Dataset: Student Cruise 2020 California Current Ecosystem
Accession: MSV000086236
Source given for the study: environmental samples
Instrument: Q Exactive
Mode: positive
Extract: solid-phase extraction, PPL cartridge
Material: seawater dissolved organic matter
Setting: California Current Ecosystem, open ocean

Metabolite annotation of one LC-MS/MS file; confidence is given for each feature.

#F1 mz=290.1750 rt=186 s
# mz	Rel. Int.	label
290.1759	100	C17H24NO3+ precursor
272.1655	6	C17H22NO2+
273.1250	3
245.1291	2
272.1317	2
231.1137	2
124.0760	1	C7H10NO+
244.1692	1
202.1224	1	C13H16NO+
254.1549	1	C17H20NO+
230.1547	1	C15H20NO+
228.1027	1	C14H14NO2+
255.1232	1
110.0604	1	C6H8NO+
Call: Ion formula C17H24NO3+; adduct and structure open.

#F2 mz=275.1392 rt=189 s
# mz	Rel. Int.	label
275.1406	100	C15H19N2O3+ precursor
233.1288	20	C13H17N2O2+
257.1284	10	C15H17N2O2+
229.1348	5	C14H17N2O+
240.1025	5	C15H14NO2+
215.1201	5
243.1131	4	C14H15N2O2+
247.1445	4	C14H19N2O2+
230.1179	3	C14H16NO2+
212.1075	3	C14H14NO+
165.1028	3	C9H13N2O+
257.1519	3
258.1132	3	C15H16NO3+
257.0921	2
Call: Ion formula C15H19N2O3+; adduct and structure open.

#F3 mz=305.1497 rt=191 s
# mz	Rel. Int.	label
305.1508	100	C16H21N2O4+ precursor
287.1393	14	C16H19N2O3+
273.1239	5	C15H17N2O3+
259.1460	4
260.1289	3	C15H18NO3+
288.1269	3
259.1074	3
287.1029	2
245.1285	2	C14H17N2O2+
124.0759	2	C7H10NO+
261.1604	2	C15H21N2O2+
242.1190	2	C15H16NO2+
288.0896	2
273.0870	2
Call: Best ion formula, uncertain: C16H21N2O4+. Another ion of the same compound would help confirm this.

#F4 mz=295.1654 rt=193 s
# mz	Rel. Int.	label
250.1440	100	C14H20NO3+
295.1670	73	C15H23N2O4+ precursor
278.1396	29	C15H20NO4+
277.1189	12
277.1543	12
206.1182	6	C12H16NO2+
138.0914	6	C8H12NO+
263.1391	6	C14H19N2O3+
249.1263	5
124.0761	5	C7H10NO+
278.1038	5
232.1326	5
Call: Ion formula C15H23N2O4+; adduct and structure open.

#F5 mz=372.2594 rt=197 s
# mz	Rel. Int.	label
89.0603	100	C4H9O2+
133.0862	88	C6H13O3+
327.2013	79	C14H31O8+
337.1285	23
177.1126	20	C8H17O4+
355.1357	16
319.1176	15
291.1225	10
319.1541	10
239.1495	8	C10H23O6+
301.1439	7
309.1356	7
337.1643	7
283.1747	7
Call: Likely formula C16H34O8 ([M+NH4]+, ion C16H38NO8+). Class: Organooxygen compounds.
Structure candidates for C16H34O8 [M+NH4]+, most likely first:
- 0.20 CCOCCOCCOCCOCCOCCOCCOCCO
- 0.80 something else

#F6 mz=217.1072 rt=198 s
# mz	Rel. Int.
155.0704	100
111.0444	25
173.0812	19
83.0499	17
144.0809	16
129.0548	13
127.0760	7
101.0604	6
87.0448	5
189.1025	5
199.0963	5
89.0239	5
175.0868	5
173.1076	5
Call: Unassigned.

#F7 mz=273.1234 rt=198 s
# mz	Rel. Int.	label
273.1240	100	C15H17N2O3+ precursor
228.1019	7	C14H14NO2+
255.1136	7	C15H15N2O2+
162.0915	4	C10H12NO+
214.0865	4	C13H12NO2+
231.1137	4	C13H15N2O2+
200.1068	3	C13H14NO+
186.0916	3	C12H12NO+
256.0975	3	C15H14NO3+
165.0663	3	C8H9N2O2+
139.0754	2	C8H11O2+
245.1289	2	C14H17N2O2+
227.1178	2	C14H15N2O+
213.1023	2	C13H13N2O+
Call: Ion formula C15H17N2O3+; adduct and structure open.

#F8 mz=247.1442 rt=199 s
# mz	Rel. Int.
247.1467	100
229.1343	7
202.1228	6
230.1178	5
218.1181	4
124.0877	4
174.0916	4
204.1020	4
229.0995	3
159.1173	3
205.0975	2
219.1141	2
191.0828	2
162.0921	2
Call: No confident match or formula.

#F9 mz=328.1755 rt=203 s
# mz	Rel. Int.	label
275.1278	100	C16H19O4+
311.1499	76	C16H23O6+
293.1389	59	C16H21O5+
311.1142	22
247.1328	18	C15H19O3+
141.0547	18	C7H9O3+
229.1219	17
257.1169	16
293.1042	14
161.0962	12	C11H13O+
265.1049	10
233.1174	10	C14H17O3+
247.0955	10
187.1116	9	C13H15O+
Call: Likely formula C16H22O6 ([M+NH4]+, ion C16H26NO6+).

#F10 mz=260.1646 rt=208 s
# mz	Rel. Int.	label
260.1644	100	C16H22NO2+ precursor
214.1590	5	C15H20N+
242.1542	3	C16H20NO+
242.0791	2
186.1273	2
170.0963	1	C12H12N+
243.1129	1
109.1015	1	C8H13+
165.0909	1	C10H13O2+
137.0961	1	C9H13O+
97.0651	1	C6H9O+
242.1177	1
106.0653	1	C7H8N+
95.0860	1	C7H11+
Call: Ion formula C16H22NO2+; adduct and structure open.

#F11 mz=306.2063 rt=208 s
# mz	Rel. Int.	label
306.2071	100	C18H28NO3+ precursor
150.0914	14	C9H12NO+
289.1545	5
288.1613	4
288.1240	4
246.1488	3	C15H20NO2+
261.1234	3
289.1185	2
288.1963	2	C18H26NO2+
246.1133	1
228.1024	1
218.1181	1	C13H16NO2+
232.1331	1	C14H18NO2+
261.1598	1
Call: Ion formula C18H28NO3+; adduct and structure open.

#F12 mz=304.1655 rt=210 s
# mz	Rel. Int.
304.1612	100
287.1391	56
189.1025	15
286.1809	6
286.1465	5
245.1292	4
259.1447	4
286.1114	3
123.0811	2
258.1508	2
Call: Unknown.

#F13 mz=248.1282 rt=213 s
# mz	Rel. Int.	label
248.1286	100	C14H18NO3+ precursor
147.1170	42	C11H15+
230.1166	18
149.1325	17	C11H17+
192.1383	11	C12H18NO+
121.1015	8	C9H13+
202.1218	7
230.1524	6
188.1066	5	C12H14NO+
148.0761	5	C9H10NO+
220.1340	4	C13H18NO2+
93.0705	4	C7H9+
203.1070	4	C13H15O2+
216.1024	3	C13H14NO2+
Call: Ion formula C14H18NO3+; adduct and structure open.

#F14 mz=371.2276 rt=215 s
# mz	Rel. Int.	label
89.0603	100	C4H9O2+ (*CCOCCO)
133.0861	54	C6H13O3+ (*CCOCCOCCO)
177.1122	11	C8H17O4+ (*CCOCCOCCOCCO)
87.0447	5	C4H7O2+
371.2328	4	C16H35O9+ precursor
Call: [M+H]+ of C16H34O9: Octaethylene glycol, OCCOCCOCCOCCOCCOCCOCCOCCO. Class: Organooxygen compounds.
Structure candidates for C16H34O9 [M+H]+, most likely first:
- 0.91 Octaethylene glycol, OCCOCCOCCOCCOCCOCCOCCOCCO
- 0.09 something else

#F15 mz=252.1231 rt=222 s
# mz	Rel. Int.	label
252.1233	100	C13H18NO4+ precursor
234.1124	32	C13H16NO3+
206.1177	18	C12H16NO2+
188.1069	9	C12H14NO+
143.0344	9	C6H7O4+
171.0655	8	C8H11O4+
224.1286	8	C12H18NO3+
137.0959	7	C9H13O+
164.1071	7	C10H14NO+
192.1016	6	C11H14NO2+
111.0445	6	C6H7O2+
220.0983	5	C12H14NO3+
234.1475	5
234.1859	4
Call: Ion formula C13H18NO4+; adduct and structure open.

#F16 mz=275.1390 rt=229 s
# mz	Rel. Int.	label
275.1399	100	C15H19N2O3+ precursor
257.1290	34	C15H17N2O2+
258.1127	30	C15H16NO3+
161.1326	19	C12H17+
214.1229	11	C14H16NO+
230.1176	7	C14H16NO2+
247.1451	6	C14H19N2O2+
110.0605	5	C6H8NO+
215.1069	5	C14H15O2+
146.0602	4	C9H8NO+
148.0758	3	C9H10NO+
136.0755	3	C8H10NO+
240.1037	3
212.1091	3
Call: Ion formula C15H19N2O3+; adduct and structure open.

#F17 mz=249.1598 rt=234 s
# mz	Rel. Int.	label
249.1611	100	C14H21N2O2+ precursor
204.1385	22	C13H18NO+
176.1071	21	C11H14NO+
232.1332	13	C14H18NO2+
133.1014	13	C10H13+
161.1325	12	C12H17+
148.0757	5	C9H10NO+
204.1021	5	C12H14NO2+
232.0979	4
206.1542	4	C13H20NO+
231.1514	4
105.0703	3	C8H9+
231.1171	3
148.1124	3	C10H14N+
Call: Ion formula C14H21N2O2+; adduct and structure open.

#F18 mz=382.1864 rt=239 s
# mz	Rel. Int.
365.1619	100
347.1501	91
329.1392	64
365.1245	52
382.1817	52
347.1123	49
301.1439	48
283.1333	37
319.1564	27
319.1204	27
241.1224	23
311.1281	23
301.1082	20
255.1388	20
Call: Unassigned.

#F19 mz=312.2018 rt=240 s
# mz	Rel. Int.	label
87.0447	100	C4H7O2+
175.0969	23
295.1207	12
295.1572	8
277.1448	8
277.1086	7
263.1497	6	C12H23O6+
131.0703	6	C6H11O3+
294.1351	5
280.1762	4	C12H26NO6+
259.1329	4
Call: Likely formula C13H26O7 ([M+NH4]+, ion C13H30NO7+).

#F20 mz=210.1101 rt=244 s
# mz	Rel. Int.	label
210.1101	100	C9H17NNaO3+ precursor
124.0760	77	C7H10NO+
112.0761	32	C6H10NO+
99.0810	22	C6H11O+
192.1381	18
164.1070	13
192.1011	12
96.0810	9	C6H10N+
81.0700	8	C6H9+
98.0600	8	C5H8NO+
150.0909	8	C9H12NO+
192.1736	6
109.0647	6	C7H9O+
178.1348	5
Call: Likely formula C9H17NO3 ([M+Na]+, ion C9H17NNaO3+). Class: Fatty Acyls. Another ion of the same compound would help confirm this.
